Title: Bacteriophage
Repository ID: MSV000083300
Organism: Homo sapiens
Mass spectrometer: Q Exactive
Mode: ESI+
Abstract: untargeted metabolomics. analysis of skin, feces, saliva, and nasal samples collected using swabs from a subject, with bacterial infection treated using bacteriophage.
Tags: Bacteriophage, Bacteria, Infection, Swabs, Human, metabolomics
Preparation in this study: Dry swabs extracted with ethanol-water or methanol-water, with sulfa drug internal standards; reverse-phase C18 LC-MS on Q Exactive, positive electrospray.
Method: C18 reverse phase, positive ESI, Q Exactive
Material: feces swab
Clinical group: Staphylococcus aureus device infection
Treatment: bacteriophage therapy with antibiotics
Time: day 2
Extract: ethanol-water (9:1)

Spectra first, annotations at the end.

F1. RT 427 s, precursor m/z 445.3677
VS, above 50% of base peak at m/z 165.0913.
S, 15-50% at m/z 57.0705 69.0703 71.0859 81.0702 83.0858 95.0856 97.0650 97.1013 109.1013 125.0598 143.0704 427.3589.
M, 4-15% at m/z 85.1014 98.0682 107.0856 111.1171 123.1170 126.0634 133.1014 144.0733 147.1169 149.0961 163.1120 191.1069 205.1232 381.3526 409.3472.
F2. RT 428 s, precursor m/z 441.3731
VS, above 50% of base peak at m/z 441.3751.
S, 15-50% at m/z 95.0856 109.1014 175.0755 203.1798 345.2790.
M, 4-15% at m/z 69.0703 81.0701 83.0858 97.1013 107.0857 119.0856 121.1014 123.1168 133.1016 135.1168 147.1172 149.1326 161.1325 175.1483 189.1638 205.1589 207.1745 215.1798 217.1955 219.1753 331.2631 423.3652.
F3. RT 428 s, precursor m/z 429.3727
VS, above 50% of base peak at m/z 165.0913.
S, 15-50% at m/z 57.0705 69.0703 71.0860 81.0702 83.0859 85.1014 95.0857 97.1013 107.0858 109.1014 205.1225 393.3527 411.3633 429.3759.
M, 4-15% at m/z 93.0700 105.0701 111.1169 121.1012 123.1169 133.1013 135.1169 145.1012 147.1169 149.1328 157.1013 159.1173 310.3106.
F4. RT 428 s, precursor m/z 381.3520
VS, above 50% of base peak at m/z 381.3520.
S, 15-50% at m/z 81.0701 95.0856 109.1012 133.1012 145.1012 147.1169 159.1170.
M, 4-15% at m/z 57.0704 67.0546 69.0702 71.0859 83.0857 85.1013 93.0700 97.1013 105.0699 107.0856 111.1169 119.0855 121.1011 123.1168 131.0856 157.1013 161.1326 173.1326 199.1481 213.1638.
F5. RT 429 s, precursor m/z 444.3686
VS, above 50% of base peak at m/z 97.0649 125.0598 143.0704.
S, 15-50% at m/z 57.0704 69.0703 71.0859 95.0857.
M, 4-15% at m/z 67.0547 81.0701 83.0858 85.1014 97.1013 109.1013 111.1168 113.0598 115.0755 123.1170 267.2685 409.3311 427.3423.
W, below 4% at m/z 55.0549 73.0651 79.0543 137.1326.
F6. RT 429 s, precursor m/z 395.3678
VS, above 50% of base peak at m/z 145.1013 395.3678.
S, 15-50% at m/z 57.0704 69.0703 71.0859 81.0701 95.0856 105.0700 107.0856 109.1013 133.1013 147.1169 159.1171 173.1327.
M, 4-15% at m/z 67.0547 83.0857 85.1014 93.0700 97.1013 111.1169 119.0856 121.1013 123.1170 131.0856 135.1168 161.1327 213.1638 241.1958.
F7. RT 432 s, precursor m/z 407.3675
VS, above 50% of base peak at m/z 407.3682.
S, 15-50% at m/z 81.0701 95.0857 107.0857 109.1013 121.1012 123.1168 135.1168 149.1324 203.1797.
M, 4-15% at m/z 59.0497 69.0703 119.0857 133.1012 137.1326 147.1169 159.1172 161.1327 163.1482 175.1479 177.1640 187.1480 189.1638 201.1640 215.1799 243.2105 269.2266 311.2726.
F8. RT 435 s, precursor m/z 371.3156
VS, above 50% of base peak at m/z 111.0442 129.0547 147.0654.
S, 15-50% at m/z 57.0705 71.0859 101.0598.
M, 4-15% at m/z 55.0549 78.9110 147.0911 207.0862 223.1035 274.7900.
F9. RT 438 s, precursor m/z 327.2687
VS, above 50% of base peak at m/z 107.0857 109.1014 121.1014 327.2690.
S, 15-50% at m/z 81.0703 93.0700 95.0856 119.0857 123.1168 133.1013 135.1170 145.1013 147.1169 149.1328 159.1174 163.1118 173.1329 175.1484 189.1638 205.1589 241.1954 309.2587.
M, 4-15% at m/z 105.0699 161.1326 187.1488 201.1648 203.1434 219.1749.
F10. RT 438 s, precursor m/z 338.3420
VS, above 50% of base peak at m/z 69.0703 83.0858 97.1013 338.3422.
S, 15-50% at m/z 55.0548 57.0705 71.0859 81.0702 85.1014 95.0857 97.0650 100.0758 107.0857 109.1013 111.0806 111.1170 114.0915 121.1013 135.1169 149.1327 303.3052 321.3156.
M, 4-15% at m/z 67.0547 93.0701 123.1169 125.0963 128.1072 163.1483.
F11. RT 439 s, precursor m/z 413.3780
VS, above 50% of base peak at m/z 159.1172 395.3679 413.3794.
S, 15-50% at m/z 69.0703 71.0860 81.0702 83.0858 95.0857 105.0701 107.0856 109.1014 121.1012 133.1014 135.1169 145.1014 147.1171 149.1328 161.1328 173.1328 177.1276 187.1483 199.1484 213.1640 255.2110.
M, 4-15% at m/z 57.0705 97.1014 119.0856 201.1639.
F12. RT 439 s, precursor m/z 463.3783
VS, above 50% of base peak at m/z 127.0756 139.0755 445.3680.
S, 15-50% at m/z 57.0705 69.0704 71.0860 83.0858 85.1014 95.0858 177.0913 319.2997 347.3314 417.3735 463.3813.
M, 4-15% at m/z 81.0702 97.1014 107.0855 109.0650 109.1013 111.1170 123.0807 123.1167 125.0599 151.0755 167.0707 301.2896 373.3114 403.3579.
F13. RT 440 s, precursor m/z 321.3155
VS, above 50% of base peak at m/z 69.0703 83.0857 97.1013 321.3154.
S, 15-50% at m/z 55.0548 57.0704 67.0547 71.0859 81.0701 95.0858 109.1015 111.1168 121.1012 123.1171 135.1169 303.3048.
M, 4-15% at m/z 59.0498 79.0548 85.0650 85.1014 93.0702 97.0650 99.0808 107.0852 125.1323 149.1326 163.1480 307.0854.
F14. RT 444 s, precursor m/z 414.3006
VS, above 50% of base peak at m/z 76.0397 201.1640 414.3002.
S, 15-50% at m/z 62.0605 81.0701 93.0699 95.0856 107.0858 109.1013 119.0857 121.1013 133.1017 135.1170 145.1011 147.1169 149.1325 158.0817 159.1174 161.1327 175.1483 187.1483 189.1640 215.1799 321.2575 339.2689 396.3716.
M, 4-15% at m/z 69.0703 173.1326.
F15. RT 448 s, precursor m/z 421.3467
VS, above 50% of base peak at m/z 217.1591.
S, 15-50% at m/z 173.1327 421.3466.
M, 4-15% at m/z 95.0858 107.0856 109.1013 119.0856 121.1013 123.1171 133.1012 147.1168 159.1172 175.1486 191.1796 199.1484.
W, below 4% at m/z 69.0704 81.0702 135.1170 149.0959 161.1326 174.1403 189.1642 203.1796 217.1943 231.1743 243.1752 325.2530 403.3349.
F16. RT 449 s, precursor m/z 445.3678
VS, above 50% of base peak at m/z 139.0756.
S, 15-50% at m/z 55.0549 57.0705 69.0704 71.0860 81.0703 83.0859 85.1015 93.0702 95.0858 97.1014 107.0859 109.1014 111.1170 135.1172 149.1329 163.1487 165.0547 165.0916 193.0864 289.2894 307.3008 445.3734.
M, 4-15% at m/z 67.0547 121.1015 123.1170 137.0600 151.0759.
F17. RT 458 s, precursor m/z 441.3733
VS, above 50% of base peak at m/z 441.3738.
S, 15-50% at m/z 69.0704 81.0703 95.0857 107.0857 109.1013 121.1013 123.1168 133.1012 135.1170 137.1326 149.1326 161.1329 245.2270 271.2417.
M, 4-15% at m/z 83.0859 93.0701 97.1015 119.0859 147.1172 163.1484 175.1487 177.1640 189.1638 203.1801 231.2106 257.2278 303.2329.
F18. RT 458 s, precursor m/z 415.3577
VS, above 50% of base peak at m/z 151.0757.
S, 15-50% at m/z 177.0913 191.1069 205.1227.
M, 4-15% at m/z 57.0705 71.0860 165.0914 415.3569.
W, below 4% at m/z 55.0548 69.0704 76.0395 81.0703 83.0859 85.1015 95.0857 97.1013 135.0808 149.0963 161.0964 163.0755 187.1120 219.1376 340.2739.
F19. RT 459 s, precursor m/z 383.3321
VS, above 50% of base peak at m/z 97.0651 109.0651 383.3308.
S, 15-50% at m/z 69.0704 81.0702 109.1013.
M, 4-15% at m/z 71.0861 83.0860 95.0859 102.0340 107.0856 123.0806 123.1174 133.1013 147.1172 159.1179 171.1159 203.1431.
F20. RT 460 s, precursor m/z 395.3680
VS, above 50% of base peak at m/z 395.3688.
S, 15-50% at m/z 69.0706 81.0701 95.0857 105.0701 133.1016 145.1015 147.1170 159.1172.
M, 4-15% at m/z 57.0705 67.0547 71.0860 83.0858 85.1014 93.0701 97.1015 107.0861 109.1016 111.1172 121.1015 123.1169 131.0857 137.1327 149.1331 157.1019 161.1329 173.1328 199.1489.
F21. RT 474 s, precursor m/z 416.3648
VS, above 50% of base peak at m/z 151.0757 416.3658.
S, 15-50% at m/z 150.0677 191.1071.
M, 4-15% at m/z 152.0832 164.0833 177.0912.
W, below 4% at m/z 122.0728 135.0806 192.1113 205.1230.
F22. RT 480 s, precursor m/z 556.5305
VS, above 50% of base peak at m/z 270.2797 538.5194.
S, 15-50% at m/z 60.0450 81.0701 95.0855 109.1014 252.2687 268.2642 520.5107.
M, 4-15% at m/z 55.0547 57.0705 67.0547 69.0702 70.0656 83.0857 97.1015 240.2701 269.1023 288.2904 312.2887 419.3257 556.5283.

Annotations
F1 (445.3677): The ion is C29H49O3+. Class: Prenol lipids. (p = 1.00).
Fragment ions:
- 57.0705 C4H9+
- 69.0703 C5H9+
- 71.0859 C5H11+
- 81.0702 C6H9+
- 83.0858 C6H11+
- 85.1014 C6H13+
- 95.0856 C7H11+
- 97.0650 C6H9O+
- 97.1013 C7H13+
- 107.0856 C8H11+
- 109.1013 C8H13+
- 111.1171 C8H15+
- 123.1170 C9H15+
- 125.0598 C7H9O2+
- 133.1014 C10H13+
- 143.0704 C7H11O3+
- 147.1169 C11H15+
- 149.0961 C10H13O+
- 163.1120 C11H15O+
- 165.0913 C10H13O2+
- 191.1069 C12H15O2+
- 205.1232 C13H17O2+
- 381.3526 C28H45+ loss of CH2O2 + H2O
- 409.3472 C29H45O+ loss of 2 H2O
- 427.3589 C29H47O2+ loss of H2O
F2 (441.3731): The ion is C30H49O2+. Class: Prenol lipids.
Fragment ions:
- 69.0703 C5H9+
- 81.0701 C6H9+
- 83.0858 C6H11+
- 95.0856 C7H11+
- 97.1013 C7H13+
- 107.0857 C8H11+
- 109.1014 C8H13+
- 119.0856 C9H11+
- 121.1014 C9H13+
- 123.1168 C9H15+
- 133.1016 C10H13+
- 135.1168 C10H15+
- 147.1172 C11H15+
- 149.1326 C11H17+
- 161.1325 C12H17+
- 175.0755 C11H11O2+
- 175.1483 C13H19+
- 189.1638 C14H21+
- 203.1798 C15H23+
- 205.1589 C14H21O+
- 207.1745 C14H23O+
- 215.1798 C16H23+
- 217.1955 C16H25+
- 219.1753 C15H23O+
- 331.2631 C22H35O2+ loss of C8H14
- 345.2790 C23H37O2+ loss of C7H12
- 441.3751 precursor
F3 (429.3727): Likely formula C29H48O2 ([M+H]+, ion C29H49O2+). Class: Steroids and steroid derivatives.
Fragment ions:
- 57.0705 C4H9+
- 69.0703 C5H9+
- 71.0860 C5H11+
- 81.0702 C6H9+
- 83.0859 C6H11+
- 85.1014 C6H13+
- 93.0700 C7H9+
- 95.0857 C7H11+
- 97.1013 C7H13+
- 105.0701 C8H9+
- 107.0858 C8H11+
- 109.1014 C8H13+
- 111.1169 C8H15+
- 121.1012 C9H13+
- 123.1169 C9H15+
- 133.1013 C10H13+
- 135.1169 C10H15+
- 145.1012 C11H13+
- 147.1169 C11H15+
- 149.1328 C11H17+
- 157.1013 C12H13+
- 159.1173 C12H15+
- 165.0913 C10H13O2+
- 205.1225 C13H17O2+
- 393.3527 C29H45+ loss of 2 H2O
- 411.3633 C29H47O+ loss of H2O
- 429.3759 precursor
Possible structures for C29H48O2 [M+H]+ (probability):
- Stigmastane-3,6-dione, CCC(CCC(C)C1CCC2C3CC(=O)C4CC(=O)CCC4(C)C3CCC12C)C(C)C (39%)
- 1alpha-Hydroxyvitamin D5, C=C1C(=CC=C2CCCC3(C)C2CCC3C(C)CCC(CC)C(C)C)CC(O)CC1O (15%)
- CCC(CCC(C)C1CCC2C3C(=O)C=C4CC(O)CCC4(C)C3CCC12C)C(C)C (11%)
- CCC(CCC(C)C1CCC2C3C(=O)C(=O)C4CCCCC4(C)C3CCC12C)C(C)C (4%)
- C=C(C)C(CC)CCC(C)C1CCC2C3CC=C4C(O)C(O)CCC4(C)C3CCC12C (3%)
- none of these (28%)
F4 (381.3520): The ion is C28H45+. Class: Steroids and steroid derivatives.
Fragment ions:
- 57.0704 C4H9+
- 67.0546 C5H7+
- 69.0702 C5H9+
- 71.0859 C5H11+
- 81.0701 C6H9+
- 83.0857 C6H11+
- 85.1013 C6H13+
- 93.0700 C7H9+
- 95.0856 C7H11+
- 97.1013 C7H13+
- 105.0699 C8H9+
- 107.0856 C8H11+
- 109.1012 C8H13+
- 111.1169 C8H15+
- 119.0855 C9H11+
- 121.1011 C9H13+
- 123.1168 C9H15+
- 131.0856 C10H11+
- 133.1012 C10H13+
- 145.1012 C11H13+
- 147.1169 C11H15+
- 157.1013 C12H13+
- 159.1170 C12H15+
- 161.1326 C12H17+
- 173.1326 C13H17+
- 199.1481 C15H19+ loss of C13H26
- 213.1638 C16H21+ loss of C12H24
- 381.3520 precursor
F5 (444.3686): Likely formula C25H46O5 ([M+NH4]+, ion C25H50NO5+). Class: Fatty Acyls. (p = 0.97).
Fragment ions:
- 57.0704 C4H9+
- 67.0547 C5H7+
- 69.0703 C5H9+
- 71.0859 C5H11+
- 81.0701 C6H9+
- 83.0858 C6H11+
- 85.1014 C6H13+
- 95.0857 C7H11+
- 97.0649 C6H9O+
- 97.1013 C7H13+
- 109.1013 C8H13+
- 111.1168 C8H15+
- 113.0598 C6H9O2+
- 115.0755 C6H11O2+
- 123.1170 C9H15+
- 125.0598 C7H9O2+
- 143.0704 C7H11O3+
- 267.2685 C18H35O+ loss of C7H15NO4
- 409.3311 C25H45O4+ loss of H2O + NH3
- 427.3423 C25H47O5+ loss of NH3
F6 (395.3678): The ion is C29H47+.
Fragment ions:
- 57.0704 C4H9+
- 67.0547 C5H7+
- 69.0703 C5H9+
- 71.0859 C5H11+
- 81.0701 C6H9+
- 83.0857 C6H11+
- 85.1014 C6H13+
- 93.0700 C7H9+
- 95.0856 C7H11+
- 97.1013 C7H13+
- 105.0700 C8H9+
- 107.0856 C8H11+
- 109.1013 C8H13+
- 111.1169 C8H15+
- 119.0856 C9H11+
- 121.1013 C9H13+
- 123.1170 C9H15+
- 131.0856 C10H11+
- 133.1013 C10H13+
- 135.1168 C10H15+
- 145.1013 C11H13+
- 147.1169 C11H15+
- 159.1171 C12H15+
- 161.1327 C12H17+
- 173.1327 C13H17+
- 213.1638 C16H21+ loss of C13H26
- 241.1958 C18H25+ loss of C11H22
- 395.3678 precursor
F7 (407.3675): The ion is C30H47+. (p = 0.97).
Fragment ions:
- 69.0703 C5H9+
- 81.0701 C6H9+
- 95.0857 C7H11+
- 107.0857 C8H11+
- 109.1013 C8H13+
- 119.0857 C9H11+
- 121.1012 C9H13+
- 123.1168 C9H15+
- 133.1012 C10H13+
- 135.1168 C10H15+
- 137.1326 C10H17+
- 147.1169 C11H15+
- 149.1324 C11H17+
- 159.1172 C12H15+
- 161.1327 C12H17+
- 163.1482 C12H19+
- 175.1479 C13H19+
- 177.1640 C13H21+
- 187.1480 C14H19+
- 189.1638 C14H21+
- 201.1640 C15H21+
- 203.1797 C15H23+
- 215.1799 C16H23+ loss of C14H24
- 243.2105 C18H27+ loss of C12H20
- 269.2266 C20H29+ loss of C10H18
- 407.3682 precursor
F8 (371.3156): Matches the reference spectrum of Di(2-ethylhexyl) adipate. Formula C22H42O4, ion [M+H]+, structure CCCCC(CC)COC(=O)CCCCC(=O)OCC(CC)CCCC. Belongs to Lipids and lipid-like molecules > Fatty Acyls.
Fragment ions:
- 55.0549 C4H7+
- 57.0705 C4H9+ (piece *CCCC)
- 71.0859 C5H11+
- 101.0598 C5H9O2+
- 111.0442 C6H7O2+
- 129.0547 C6H9O3+
- 147.0654 C6H11O4+
F9 (327.2687): The ion is C23H35O+.
Fragment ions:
- 81.0703 C6H9+
- 93.0700 C7H9+
- 95.0856 C7H11+
- 105.0699 C8H9+
- 107.0857 C8H11+
- 109.1014 C8H13+
- 119.0857 C9H11+
- 121.1014 C9H13+
- 123.1168 C9H15+
- 133.1013 C10H13+ loss of C13H22O
- 135.1170 C10H15+ loss of C13H20O
- 145.1013 C11H13+ loss of C12H22O
- 147.1169 C11H15+ loss of C12H20O
- 149.1328 C11H17+ loss of C12H18O
- 159.1174 C12H15+ loss of C11H20O
- 161.1326 C12H17+ loss of C11H18O
- 163.1118 C11H15O+ loss of C12H20
- 173.1329 C13H17+ loss of C10H18O
- 175.1484 C13H19+ loss of C10H16O
- 187.1488 C14H19+ loss of C9H16O
- 189.1638 C14H21+ loss of C9H14O
- 201.1648 C15H21+ loss of C8H14O
- 203.1434 C14H19O+ loss of C9H16
- 205.1589 C14H21O+ loss of C9H14
- 219.1749 C15H23O+ loss of C8H12
- 241.1954 C18H25+ loss of C5H10O
- 309.2587 C23H33+ loss of H2O
- 327.2690 precursor
F10 (338.3420): The ion is C22H44NO+. Class: Fatty Acyls.
Fragment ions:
- 55.0548 C4H7+
- 57.0705 C4H9+
- 67.0547 C5H7+
- 69.0703 C5H9+
- 71.0859 C5H11+
- 81.0702 C6H9+
- 83.0858 C6H11+
- 85.1014 C6H13+
- 93.0701 C7H9+
- 95.0857 C7H11+
- 97.0650 C6H9O+
- 97.1013 C7H13+
- 100.0758 C5H10NO+
- 107.0857 C8H11+
- 109.1013 C8H13+
- 111.0806 C7H11O+
- 111.1170 C8H15+
- 114.0915 C6H12NO+
- 121.1013 C9H13+
- 123.1169 C9H15+
- 125.0963 C8H13O+
- 128.1072 C7H14NO+
- 135.1169 C10H15+
- 149.1327 C11H17+ loss of C11H27NO
- 163.1483 C12H19+ loss of C10H25NO
- 303.3052 C22H39+ loss of H2O + NH3
- 321.3156 C22H41O+ loss of NH3
- 338.3422 precursor
F11 (413.3780): Level 3: related to the [M+H-H2O]+ ion of 7alpha-Hydroxycholesterol, CC(C)CCCC(C)C1CCC2C3C(O)C=C4CC(O)CCC4(C)C3CCC12C, with +C2H4 (+28.0313 Da). That gives C29H49O+.
Fragment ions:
- 57.0705 C4H9+
- 69.0703 C5H9+
- 71.0860 C5H11+
- 81.0702 C6H9+
- 83.0858 C6H11+
- 95.0857 C7H11+
- 97.1014 C7H13+
- 105.0701 C8H9+
- 107.0856 C8H11+
- 109.1014 C8H13+
- 119.0856 C9H11+
- 121.1012 C9H13+
- 133.1014 C10H13+
- 135.1169 C10H15+
- 145.1014 C11H13+
- 147.1171 C11H15+
- 149.1328 C11H17+
- 159.1172 C12H15+
- 161.1328 C12H17+
- 173.1328 C13H17+
- 177.1276 C12H17O+
- 187.1483 C14H19+
- 199.1484 C15H19+
- 201.1639 C15H21+
- 213.1640 C16H21+
- 255.2110 C19H27+ loss of C10H22O
- 395.3679 C29H47+ loss of H2O
- 413.3794 precursor
F12 (463.3783): The ion is C29H51O4+. (p = 0.98).
Fragment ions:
- 57.0705 C4H9+
- 69.0704 C5H9+
- 71.0860 C5H11+
- 81.0702 C6H9+
- 83.0858 C6H11+
- 85.1014 C6H13+
- 95.0858 C7H11+
- 97.1014 C7H13+
- 107.0855 C8H11+
- 109.0650 C7H9O+
- 109.1013 C8H13+
- 111.1170 C8H15+
- 123.0807 C8H11O+
- 123.1167 C9H15+
- 125.0599 C7H9O2+
- 127.0756 C7H11O2+
- 139.0755 C8H11O2+
- 151.0755 C9H11O2+
- 167.0707 C9H11O3+
- 177.0913 C11H13O2+
- 301.2896 C22H37+ loss of C7H14O4
- 319.2997 C22H39O+ loss of C7H12O3
- 347.3314 C24H43O+ loss of C5H8O3
- 373.3114 C25H41O2+ loss of C4H10O2
- 403.3579 C27H47O2+ loss of C2H4O2
- 417.3735 C28H49O2+ loss of CH2O2
- 445.3680 C29H49O3+ loss of H2O
- 463.3813 precursor
F13 (321.3155): The ion is C22H41O+. (p = 1.00).
Fragment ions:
- 55.0548 C4H7+
- 57.0704 C4H9+
- 59.0498 C3H7O+
- 67.0547 C5H7+
- 69.0703 C5H9+
- 71.0859 C5H11+
- 79.0548 C6H7+
- 81.0701 C6H9+
- 83.0857 C6H11+
- 85.0650 C5H9O+
- 85.1014 C6H13+
- 93.0702 C7H9+
- 95.0858 C7H11+
- 97.0650 C6H9O+
- 97.1013 C7H13+
- 99.0808 C6H11O+
- 107.0852 C8H11+
- 109.1015 C8H13+
- 111.1168 C8H15+
- 121.1012 C9H13+
- 123.1171 C9H15+ loss of C13H26O
- 125.1323 C9H17+ loss of C13H24O
- 135.1169 C10H15+ loss of C12H26O
- 149.1326 C11H17+ loss of C11H24O
- 163.1480 C12H19+ loss of C10H22O
- 303.3048 C22H39+ loss of H2O
- 321.3154 precursor
F14 (414.3006): C26H43NO5, seen as [M+H-2H2O]+. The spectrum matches Glycoursodeoxycholic acid, CC(CCC(=O)NCC(=O)O)C1CCC2C3C(O)CC4CC(O)CCC4(C)C3CCC12C (MSI level 2).
Fragment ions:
- 76.0397 C2H6NO2+
- 81.0701 C6H9+
- 93.0699 C7H9+
- 95.0856 C7H11+
- 107.0858 C8H11+
- 109.1013 C8H13+
- 119.0857 C9H11+
- 121.1013 C9H13+
- 133.1017 C10H13+
- 135.1170 C10H15+
- 145.1011 C11H13+
- 147.1169 C11H15+
- 149.1325 C11H17+
- 158.0817 C7H12NO3+ (piece *C(C)CCC(=O)NCC(=O)O)
- 159.1174 C12H15+
- 161.1327 C12H17+
- 173.1326 C13H17+
- 175.1483 C13H19+
- 187.1483 C14H19+
- 189.1640 C14H21+
- 201.1640 C15H21+
- 215.1799 C16H23+ loss of C10H17NO3
- 321.2575 C24H33+ loss of C2H7NO3
- 339.2689 C24H35O+ loss of C2H5NO2
- 414.3002 precursor
F15 (421.3467): The ion is C30H45O+. (p = 0.98).
Fragment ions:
- 95.0858 C7H11+
- 107.0856 C8H11+
- 109.1013 C8H13+
- 119.0856 C9H11+
- 121.1013 C9H13+
- 123.1171 C9H15+
- 133.1012 C10H13+
- 147.1168 C11H15+
- 159.1172 C12H15+
- 173.1327 C13H17+
- 175.1486 C13H19+
- 191.1796 C14H23+
- 199.1484 C15H19+
- 217.1591 C15H21O+
- 421.3466 precursor
F16 (445.3678): The ion is C29H49O3+. (p = 0.98).
Fragment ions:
- 55.0549 C4H7+
- 57.0705 C4H9+
- 67.0547 C5H7+
- 69.0704 C5H9+
- 71.0860 C5H11+
- 81.0703 C6H9+
- 83.0859 C6H11+
- 85.1015 C6H13+
- 93.0702 C7H9+
- 95.0858 C7H11+
- 97.1014 C7H13+
- 107.0859 C8H11+
- 109.1014 C8H13+
- 111.1170 C8H15+
- 121.1015 C9H13+
- 123.1170 C9H15+
- 135.1172 C10H15+
- 137.0600 C8H9O2+
- 139.0756 C8H11O2+
- 149.1329 C11H17+
- 151.0759 C9H11O2+
- 163.1487 C12H19+
- 165.0547 C9H9O3+
- 165.0916 C10H13O2+
- 193.0864 C11H13O3+
- 289.2894 C21H37+ loss of C8H12O3
- 307.3008 C21H39O+ loss of C8H10O2
- 445.3734 precursor
Possible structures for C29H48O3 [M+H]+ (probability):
- Cc1c(C)c2c(c(C=O)c1O)CCC(C)(CCCC(C)CCCC(C)CCCC(C)C)O2 (8%)
- CC(=CCC1=C(C)C(=O)C2(C)OC2(C)C1=O)CCCC(C)CCCC(C)CCCC(C)C (4%)
- none of these (88%)
F17 (441.3733): The ion is C30H49O2+. Class: Prenol lipids. (p = 1.00).
Fragment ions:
- 69.0704 C5H9+
- 81.0703 C6H9+
- 83.0859 C6H11+
- 93.0701 C7H9+
- 95.0857 C7H11+
- 97.1015 C7H13+
- 107.0857 C8H11+
- 109.1013 C8H13+
- 119.0859 C9H11+
- 121.1013 C9H13+
- 123.1168 C9H15+
- 133.1012 C10H13+
- 135.1170 C10H15+
- 137.1326 C10H17+
- 147.1172 C11H15+
- 149.1326 C11H17+
- 161.1329 C12H17+
- 163.1484 C12H19+
- 175.1487 C13H19+
- 177.1640 C13H21+
- 189.1638 C14H21+
- 203.1801 C15H23+
- 231.2106 C17H27+
- 245.2270 C18H29+ loss of C12H20O2
- 271.2417 C20H31+ loss of C10H18O2
- 303.2329 C20H31O2+ loss of C10H18
- 441.3738 precursor
F18 (415.3577): Tentative composition C28H47O2+. (p = 0.58).
Fragment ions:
- 57.0705 C4H9+
- 71.0860 C5H11+
- 151.0757 C9H11O2+
- 165.0914 C10H13O2+
- 177.0913 C11H13O2+
- 191.1069 C12H15O2+
- 205.1227 C13H17O2+
- 415.3569 precursor
F19 (383.3321): The ion is C27H43O+. Class: Steroids and steroid derivatives.
Fragment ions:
- 69.0704 C5H9+
- 71.0861 C5H11+
- 81.0702 C6H9+
- 83.0860 C6H11+
- 95.0859 C7H11+
- 97.0651 C6H9O+
- 107.0856 C8H11+
- 109.0651 C7H9O+
- 109.1013 C8H13+
- 123.0806 C8H11O+
- 123.1174 C9H15+
- 133.1013 C10H13+
- 147.1172 C11H15+
- 159.1179 C12H15+
- 203.1431 C14H19O+ loss of C13H24
- 383.3308 precursor
Possible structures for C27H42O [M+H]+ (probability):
- CC(C)=CCCC(C)C1CCC2C3CC=C4CC(=O)CCC4(C)C3CCC12C (30%)
- CCC(C)C=CC(C)C1CCC2C3CCC4=CC(=O)CCC4(C)C3CCC12C (6%)
- none of these (64%)
F20 (395.3680): The ion is C29H47+. Class: Steroids and steroid derivatives. (p = 0.99).
Fragment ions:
- 57.0705 C4H9+
- 67.0547 C5H7+
- 69.0706 C5H9+
- 71.0860 C5H11+
- 81.0701 C6H9+
- 83.0858 C6H11+
- 85.1014 C6H13+
- 93.0701 C7H9+
- 95.0857 C7H11+
- 97.1015 C7H13+
- 105.0701 C8H9+
- 107.0861 C8H11+
- 109.1016 C8H13+
- 111.1172 C8H15+
- 121.1015 C9H13+
- 123.1169 C9H15+
- 131.0857 C10H11+
- 133.1016 C10H13+
- 137.1327 C10H17+
- 145.1015 C11H13+
- 147.1170 C11H15+
- 149.1331 C11H17+
- 157.1019 C12H13+
- 159.1172 C12H15+
- 161.1329 C12H17+
- 173.1328 C13H17+
- 199.1489 C15H19+ loss of C14H28
- 395.3688 precursor
F21 (416.3648): Not annotated.
F22 (556.5305): Likely formula C34H69NO4 ([M+H]+, ion C34H70NO4+). Class: Sphingolipids.
Fragment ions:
- 55.0547 C4H7+
- 57.0705 C4H9+
- 60.0450 C2H6NO+
- 67.0547 C5H7+
- 69.0702 C5H9+
- 70.0656 C4H8N+
- 81.0701 C6H9+
- 83.0857 C6H11+
- 95.0855 C7H11+
- 97.1015 C7H13+
- 109.1014 C8H13+
- 252.2687 C17H34N+
- 268.2642 C17H34NO+
- 270.2797 C17H36NO+
- 288.2904 C17H38NO2+
- 520.5107 C34H66NO2+ loss of 2 H2O
- 538.5194 C34H68NO3+ loss of H2O
- 556.5283 precursor
